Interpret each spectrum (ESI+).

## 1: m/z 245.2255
HIGH [above 33% of base peak]	245.226 [C18H29+ (precursor)]
LOW [below 8%]	109.101 [C8H13+ (loss of C10H16)]	121.101 [C9H13+ (loss of C9H16)]	123.116 [C9H15+ (loss of C9H14)]	135.080	135.117 [C10H15+ (loss of C8H14)]	147.116 [C11H15+ (loss of C7H14)]	149.132 [C11H17+ (loss of C7H12)]	161.132 [C12H17+ (loss of C6H12)]	163.148 [C12H19+ (loss of C6H10)]	175.111	175.148 [C13H19+ (loss of C5H10)]	189.127	189.163 [C14H21+ (loss of C4H8)]
Call: Composition C18H29+; not identified further. Eluted at 932 s.

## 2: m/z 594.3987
HIGH [above 33% of base peak]	135.080 [C9H11O+]	173.096 [C12H13O+]	309.205 [C18H29O4+]
MID [8-33%]	151.015	184.073 [C9H12O4+•]	253.143 [C14H21O4+]
LOW [below 8%]	119.070	175.111 [C12H15O+]	175.132	191.106 [C12H15O2+]	227.200 [C14H27O2+]	235.132 [C14H19O3+]	255.232 [C16H31O2+]	277.215
Call: C33H56NO8+; most likely C33H52O8 as [M+NH4]+. No structure assigned. Eluted at 933 s.
Structure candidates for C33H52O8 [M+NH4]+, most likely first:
- 16% CCCCOCCOCC(O)COc1ccc(C(C)(C)c2ccc(OCC(O)COCCOCCCC)cc2)cc1 (in silico)
- 84% none of these

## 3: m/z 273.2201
HIGH [above 33% of base peak]	273.221 [C19H29O+ (precursor)]
MID [8-33%]	147.116 [C11H15+ (loss of C8H14O)]	255.210 [C19H27+ (loss of H2O)]
LOW [below 8%]	109.101 [C8H13+ (loss of C11H16O)]	127.111 [C8H15O+ (loss of C11H14)]	149.132 [C11H17+ (loss of C8H12O)]	159.116 [C12H15+ (loss of C7H14O)]	167.143 [C11H19O+ (loss of C8H10)]	191.142 [C13H19O+ (loss of C6H10)]	199.148 [C15H19+ (loss of C4H10O)]	215.179 [C16H23+ (loss of C3H6O)]	217.158 [C15H21O+ (loss of C4H8)]	229.194 [C17H25+ (loss of C2H4O)]	245.226 [C18H29+ (loss of CO)]
Call: Composition C19H29O+; not identified further. Eluted at 962 s.

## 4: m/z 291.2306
HIGH [above 33% of base peak]	273.220 [C19H29O+ (loss of H2O)]	291.231 [C19H31O2+ (precursor)]
MID [8-33%]	147.116 [C11H15+ (loss of C8H16O2)]	245.226 [C18H29+ (loss of CH2O2)]	255.210 [C19H27+ (loss of 2 H2O)]
LOW [below 8%]	95.085 [C7H11+ (loss of C12H20O2)]	109.101 [C8H13+ (loss of C11H18O2)]	121.101 [C9H13+ (loss of C10H18O2)]	135.116 [C10H15+ (loss of C9H16O2)]	149.132 [C11H17+ (loss of C8H14O2)]	163.147 [C12H19+ (loss of C7H12O2)]	167.143 [C11H19O+ (loss of C8H12O)]	195.137 [C12H19O2+ (loss of C7H12)]	199.147
Call: Composition C19H31O2+; not identified further. Eluted at 976 s.

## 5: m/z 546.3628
HIGH [above 33% of base peak]	103.038 [C4H7O3+]
MID [8-33%]	121.064 [C8H9O+]	133.086 [C6H13O3+]	147.065 [C6H11O4+]	147.080 [C10H11O+]	165.091 [C10H13O2+]	184.073	209.117 [C12H17O3+]	233.189 [C16H25O+]	247.205 [C17H27O+]	277.215 [C18H29O2+]	291.231 [C19H31O2+]
LOW [below 8%]	177.112 [C8H17O4+]	235.117 [C10H19O6+]
Call: C28H52NO9+; most likely C28H48O9 as [M+NH4]+. No structure assigned. Class: Benzene and substituted derivatives. Eluted at 977 s.
Structure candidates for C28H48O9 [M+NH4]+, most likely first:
- 21% CC(C)(C)CC(C)(C)c1ccc(OCCOCCOCCOCCOCCOCCOCC(=O)O)cc1 (in silico)
- 79% none of these

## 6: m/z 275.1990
HIGH [above 33% of base peak]	275.199 [C18H27O2+ (precursor)]
MID [8-33%]	191.106 [C12H15O2+ (loss of C6H12)]
LOW [below 8%]	109.100 [C8H13+ (loss of C10H14O2)]	135.080 [C9H11O+ (loss of C9H16O)]	135.117 [C10H15+ (loss of C8H12O2)]	149.059 [C9H9O2+ (loss of C9H18)]	149.132 [C11H17+ (loss of C7H10O2)]	177.091 [C11H13O2+ (loss of C7H14)]	187.111 [C13H15O+ (loss of C5H12O)]	201.126 [C14H17O+ (loss of C4H10O)]	205.121 [C13H17O2+ (loss of C5H10)]	219.137 [C14H19O2+ (loss of C4H8)]	257.190 [C18H25O+ (loss of H2O)]	257.227
Call: Composition C18H27O2+; not identified further. Eluted at 986 s.

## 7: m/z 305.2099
HIGH [above 33% of base peak]	287.200 [C19H27O2+ (loss of H2O)]
MID [8-33%]	123.111	165.210	183.141	249.256
LOW [below 8%]	109.134	149.085	151.109	163.182	179.105	191.174	221.214	247.190	269.219
Call: Composition C19H29O3+; not identified further. Eluted at 1021 s.
Structure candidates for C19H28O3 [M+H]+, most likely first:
- 25% 11-Ketoandrosterone, CC12CC(=O)C3C(CCC4CC(O)CCC43C)C1CCC2=O
- 75% none of these

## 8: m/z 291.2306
HIGH [above 33% of base peak]	273.220 [C19H29O+ (loss of H2O)]	291.231 [C19H31O2+ (precursor)]
MID [8-33%]	147.116 [C11H15+ (loss of C8H16O2)]	245.226 [C18H29+ (loss of CH2O2)]	255.210 [C19H27+ (loss of 2 H2O)]
LOW [below 8%]	95.085 [C7H11+ (loss of C12H20O2)]	109.101 [C8H13+ (loss of C11H18O2)]	121.101 [C9H13+ (loss of C10H18O2)]	135.117 [C10H15+ (loss of C9H16O2)]	153.090 [C9H13O2+ (loss of C10H18)]	163.147 [C12H19+ (loss of C7H12O2)]	167.143 [C11H19O+ (loss of C8H12O)]	181.122 [C11H17O2+ (loss of C8H14)]	195.137 [C12H19O2+ (loss of C7H12)]
Call: C19H31O2+; most likely C19H30O2 as [M+H]+. No structure assigned. Eluted at 1036 s.

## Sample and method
Sample origin: Homo sapiens
MS platform: LTQ Orbitrap Velos
Study design: Primary human microvascular endothelial cells were infected with icMERS-CoV or mock-treated, and lipids were profiled over a 0 to 48 h time course. The design compares infected cells with time-matched mock controls to capture the host lipidome response.
Preparation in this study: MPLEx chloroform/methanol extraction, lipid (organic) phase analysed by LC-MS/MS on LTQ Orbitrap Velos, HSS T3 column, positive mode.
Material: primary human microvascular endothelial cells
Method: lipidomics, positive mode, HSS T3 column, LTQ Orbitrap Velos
Treatment: icMERS-CoV infection
Extract: MPLEx chloroform phase (lipids)
Time: 24 h
Dataset: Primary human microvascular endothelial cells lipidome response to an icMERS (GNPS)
